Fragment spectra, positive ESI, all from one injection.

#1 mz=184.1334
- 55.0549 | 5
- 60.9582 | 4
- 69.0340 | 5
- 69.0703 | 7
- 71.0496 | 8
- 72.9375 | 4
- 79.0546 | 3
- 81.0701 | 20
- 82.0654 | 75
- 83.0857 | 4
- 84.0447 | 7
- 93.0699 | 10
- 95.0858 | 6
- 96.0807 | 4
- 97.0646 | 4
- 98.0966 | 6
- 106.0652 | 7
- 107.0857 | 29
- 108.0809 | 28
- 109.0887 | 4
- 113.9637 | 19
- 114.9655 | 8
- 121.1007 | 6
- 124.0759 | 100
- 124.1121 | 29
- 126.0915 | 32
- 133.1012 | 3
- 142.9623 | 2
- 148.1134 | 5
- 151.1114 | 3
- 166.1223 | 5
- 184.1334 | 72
Ion formula C10H18NO2+; adduct and structure open. RT 232 s.
Peak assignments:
m/z 55.0549 C4H7+
m/z 69.0340 C4H5O+
m/z 69.0703 C5H9+
m/z 71.0496 C4H7O+
m/z 81.0701 C6H9+
m/z 82.0654 C5H8N+
m/z 84.0447 C4H6NO+
m/z 93.0699 C7H9+ loss of C3H9NO2
m/z 95.0858 C7H11+ loss of C3H7NO2
m/z 96.0807 C6H10N+ loss of C4H8O2
m/z 98.0966 C6H12N+ loss of C4H6O2
m/z 106.0652 C7H8N+ loss of C3H10O2
m/z 107.0857 C8H11+ loss of C2H7NO2
m/z 108.0809 C7H10N+ loss of C3H8O2
m/z 124.0759 C7H10NO+ loss of C3H8O
m/z 124.1121 C8H14N+ loss of C2H4O2
m/z 126.0915 C7H12NO+ loss of C3H6O
m/z 166.1223 C10H16NO+ loss of H2O
m/z 184.1334 C10H18NO2+ (precursor)

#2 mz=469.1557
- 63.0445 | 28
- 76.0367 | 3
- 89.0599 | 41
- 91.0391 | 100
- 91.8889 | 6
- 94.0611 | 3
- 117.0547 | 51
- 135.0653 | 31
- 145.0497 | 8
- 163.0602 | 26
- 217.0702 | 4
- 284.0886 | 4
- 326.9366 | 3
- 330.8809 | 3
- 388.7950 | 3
Best ion formula, uncertain: C18H29O14+. RT 226 s.
Peak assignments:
m/z 63.0445 C2H7O2+
m/z 89.0599 C4H9O2+
m/z 91.0391 C3H7O3+
m/z 117.0547 C5H9O3+
m/z 135.0653 C5H11O4+
m/z 145.0497 C6H9O4+
m/z 163.0602 C6H11O5+

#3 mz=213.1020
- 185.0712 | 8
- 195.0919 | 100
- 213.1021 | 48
Likely formula C13H12N2O ([M+H]+, ion C13H13N2O+). RT 236 s.
Chance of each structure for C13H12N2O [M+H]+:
Cordysinin C, CC(O)c1nccc2c1[nH]c1ccccc12, p=0.14
2-(9H-beta-Carbolin-1-yl)ethanol, OCCc1nccc2c1[nH]c1ccccc12, p=0.06
1-(1H-perimidin-2-yl)ethanol, CC(O)C1=Nc2cccc3cccc(c23)N1, p=0.04
1-(9H-pyrido[3,4-b]indol-3-yl)ethanol, CC(O)c1cc2c(cn1)[nH]c1ccccc12, p=0.03
not listed, p=0.73
Peak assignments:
m/z 185.0712 C11H9N2O+ loss of C2H4
m/z 195.0919 C13H11N2+ loss of H2O
m/z 213.1021 C13H13N2O+ (precursor)

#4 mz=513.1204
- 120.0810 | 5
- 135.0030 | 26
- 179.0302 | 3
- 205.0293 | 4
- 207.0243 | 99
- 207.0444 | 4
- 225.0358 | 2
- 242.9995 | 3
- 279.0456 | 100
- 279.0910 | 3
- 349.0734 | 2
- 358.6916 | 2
No annotation. RT 227 s.

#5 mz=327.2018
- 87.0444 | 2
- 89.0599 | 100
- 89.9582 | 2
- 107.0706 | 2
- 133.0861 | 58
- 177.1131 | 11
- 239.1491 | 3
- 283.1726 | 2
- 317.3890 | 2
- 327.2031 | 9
Best structure, with high confidence: heptaethylene glycol, OCCOCCOCCOCCOCCOCCOCCO (C14H30O8, [M+H]+). Class: Organooxygen compounds. RT 219 s.
Chance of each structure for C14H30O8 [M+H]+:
heptaethylene glycol, OCCOCCOCCOCCOCCOCCOCCO, p=0.98
not listed, p=0.02
Peak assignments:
m/z 89.0599 C4H9O2+ (piece *CCOCCO)
m/z 177.1131 C8H17O4+ (piece *CCOCCOCCOCCO)
m/z 327.2031 C14H31O8+ (precursor)

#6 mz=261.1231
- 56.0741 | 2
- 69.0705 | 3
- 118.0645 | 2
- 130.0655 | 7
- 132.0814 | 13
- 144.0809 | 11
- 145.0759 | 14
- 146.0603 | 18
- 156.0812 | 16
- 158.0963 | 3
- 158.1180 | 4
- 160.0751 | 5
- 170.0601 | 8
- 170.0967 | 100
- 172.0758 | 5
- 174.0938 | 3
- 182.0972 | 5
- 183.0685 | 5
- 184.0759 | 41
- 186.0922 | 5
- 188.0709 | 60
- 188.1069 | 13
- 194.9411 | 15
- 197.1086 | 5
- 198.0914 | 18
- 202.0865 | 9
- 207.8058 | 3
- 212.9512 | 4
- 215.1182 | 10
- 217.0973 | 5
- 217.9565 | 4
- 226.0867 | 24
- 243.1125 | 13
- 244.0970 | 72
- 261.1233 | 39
Formula only (level 4): C14H16N2O3, [M+H]+. RT 214 s.
Peak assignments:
m/z 130.0655 C9H8N+
m/z 132.0814 C9H10N+
m/z 144.0809 C10H10N+
m/z 145.0759 C9H9N2+
m/z 146.0603 C9H8NO+
m/z 156.0812 C11H10N+
m/z 160.0751 C10H10NO+
m/z 170.0601 C11H8NO+ loss of C3H9NO2
m/z 170.0967 C12H12N+ loss of C2H5NO3
m/z 172.0758 C11H10NO+ loss of C3H7NO2
m/z 182.0972 C13H12N+ loss of CH5NO3
m/z 184.0759 C12H10NO+ loss of C2H7NO2
m/z 186.0922 C12H12NO+ loss of C2H5NO2
m/z 188.0709 C11H10NO2+ loss of C3H7NO
m/z 188.1069 C12H14NO+ loss of C2H3NO2
m/z 197.1086 C13H13N2+ loss of CH2O2 + H2O
m/z 198.0914 C13H12NO+ loss of CH5NO2
m/z 202.0865 C12H12NO2+ loss of C2H5NO
m/z 215.1182 C13H15N2O+ loss of CH2O2
m/z 217.0973 C12H13N2O2+ loss of C2H4O
m/z 226.0867 C14H12NO2+ loss of H2O + NH3
m/z 243.1125 C14H15N2O2+ loss of H2O
m/z 244.0970 C14H14NO3+ loss of NH3
m/z 261.1233 C14H17N2O3+ (precursor)

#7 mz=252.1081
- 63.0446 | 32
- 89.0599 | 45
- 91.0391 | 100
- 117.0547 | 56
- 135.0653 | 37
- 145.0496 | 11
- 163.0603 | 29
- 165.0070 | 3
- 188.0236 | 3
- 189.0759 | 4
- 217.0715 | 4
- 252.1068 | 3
Ion formula C9H18NO7+; adduct and structure open. Class: Carboxylic acids and derivatives. RT 219 s.
Peak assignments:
m/z 63.0446 C2H7O2+
m/z 89.0599 C4H9O2+
m/z 91.0391 C3H7O3+
m/z 117.0547 C5H9O3+
m/z 135.0653 C5H11O4+
m/z 145.0496 C6H9O4+
m/z 163.0603 C6H11O5+ loss of C3H7NO2
m/z 252.1068 C9H18NO7+ (precursor)

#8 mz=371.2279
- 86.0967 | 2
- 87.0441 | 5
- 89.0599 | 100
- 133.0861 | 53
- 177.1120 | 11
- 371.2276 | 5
Best structure, with high confidence: Octaethylene glycol, OCCOCCOCCOCCOCCOCCOCCOCCO (C16H34O9, [M+H]+). Class: Organooxygen compounds. RT 245 s.
Chance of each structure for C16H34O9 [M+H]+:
Octaethylene glycol, OCCOCCOCCOCCOCCOCCOCCOCCO, p=0.92
not listed, p=0.08
Peak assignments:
m/z 87.0441 C4H7O2+
m/z 89.0599 C4H9O2+ (piece *CCOCCO)
m/z 177.1120 C8H17O4+ (piece *CCOCCOCCOCCO)
m/z 371.2276 C16H35O9+ (precursor)

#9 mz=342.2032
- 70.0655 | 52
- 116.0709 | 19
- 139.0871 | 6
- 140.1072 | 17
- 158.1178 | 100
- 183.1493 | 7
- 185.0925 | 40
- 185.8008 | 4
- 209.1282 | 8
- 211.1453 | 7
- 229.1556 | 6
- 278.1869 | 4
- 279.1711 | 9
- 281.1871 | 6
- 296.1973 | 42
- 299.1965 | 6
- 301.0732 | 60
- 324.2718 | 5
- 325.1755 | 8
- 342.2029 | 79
Ion formula C16H28N3O5+; adduct and structure open. Class: Carboxylic acids and derivatives. RT 240 s.
Peak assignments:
m/z 70.0655 C4H8N+
m/z 116.0709 C5H10NO2+
m/z 139.0871 C7H11N2O+
m/z 140.1072 C8H14NO+
m/z 158.1178 C8H16NO2+
m/z 183.1493 C10H19N2O+
m/z 185.0925 C8H13N2O3+
m/z 209.1282 C11H17N2O2+
m/z 211.1453 C11H19N2O2+
m/z 229.1556 C11H21N2O3+
m/z 278.1869 C15H24N3O2+ loss of CH2O2 + H2O
m/z 279.1711 C15H23N2O3+ loss of CH5NO2
m/z 281.1871 C15H25N2O3+ loss of CH3NO2
m/z 296.1973 C15H26N3O3+ loss of CH2O2
m/z 299.1965 C15H27N2O4+ loss of HNCO
m/z 325.1755 C16H25N2O5+ loss of NH3
m/z 342.2029 C16H28N3O5+ (precursor)

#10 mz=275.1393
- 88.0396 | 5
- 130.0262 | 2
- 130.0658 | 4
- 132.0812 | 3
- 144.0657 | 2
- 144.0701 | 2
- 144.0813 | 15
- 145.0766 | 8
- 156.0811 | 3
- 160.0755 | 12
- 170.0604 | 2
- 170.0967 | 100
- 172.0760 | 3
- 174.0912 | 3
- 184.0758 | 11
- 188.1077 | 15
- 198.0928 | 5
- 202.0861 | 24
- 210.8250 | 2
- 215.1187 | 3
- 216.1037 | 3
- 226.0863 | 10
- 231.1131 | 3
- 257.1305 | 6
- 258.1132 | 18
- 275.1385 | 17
Likely formula C15H18N2O3 ([M+H]+, ion C15H19N2O3+). RT 244 s.
Chance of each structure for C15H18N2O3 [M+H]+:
COC(=O)C1Cc2c([nH]c3ccccc23)C(C(C)O)N1 (in silico), p=0.12
not listed, p=0.88
Peak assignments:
m/z 88.0396 C3H6NO2+
m/z 144.0813 C10H10N+
m/z 145.0766 C9H9N2+
m/z 160.0755 C10H10NO+
m/z 170.0967 C12H12N+
m/z 184.0758 C12H10NO+ loss of C3H9NO2
m/z 188.1077 C12H14NO+ loss of C3H5NO2
m/z 202.0861 C12H12NO2+ loss of C3H7NO
m/z 226.0863 C14H12NO2+ loss of CH7NO
m/z 258.1132 C15H16NO3+ loss of NH3
m/z 275.1385 C15H19N2O3+ (precursor)

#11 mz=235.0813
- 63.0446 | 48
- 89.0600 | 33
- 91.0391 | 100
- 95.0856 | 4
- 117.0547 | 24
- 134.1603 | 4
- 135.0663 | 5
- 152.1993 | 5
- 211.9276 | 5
Likely formula C9H14O7 ([M+H]+, ion C9H15O7+). RT 226 s.
Chance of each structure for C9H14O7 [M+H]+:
2-[2-(2-hydroxypropanoyloxy)propanoyloxy]propanoic acid, CC(O)C(=O)OC(C)C(=O)OC(C)C(=O)O, p=0.38
CC(O)C(=O)OC(=O)C(C)OC(=O)C(C)O, p=0.05
COC(=O)COC(=O)C(C)OC(=O)C(C)O, p=0.04
not listed, p=0.53
Peak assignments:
m/z 63.0446 C2H7O2+
m/z 89.0600 C4H9O2+
m/z 91.0391 C3H7O3+
m/z 95.0856 C7H11+
m/z 117.0547 C5H9O3+
m/z 135.0663 C5H11O4+

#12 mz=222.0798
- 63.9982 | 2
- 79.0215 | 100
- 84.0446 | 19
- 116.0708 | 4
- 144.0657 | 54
Best ion formula, uncertain: C8H16NO4S+. RT 43 s.
Peak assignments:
m/z 79.0215 C2H7OS+
m/z 84.0446 C4H6NO+
m/z 144.0657 C6H10NO3+ loss of C2H6OS

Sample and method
Acquired on: Q Exactive
Sample metadata: extract: methanol-water 1:1; material: Pickles; method: reverse phase C18, positive ESI, Q Exactive
Data set: Burger ingredients common human diet
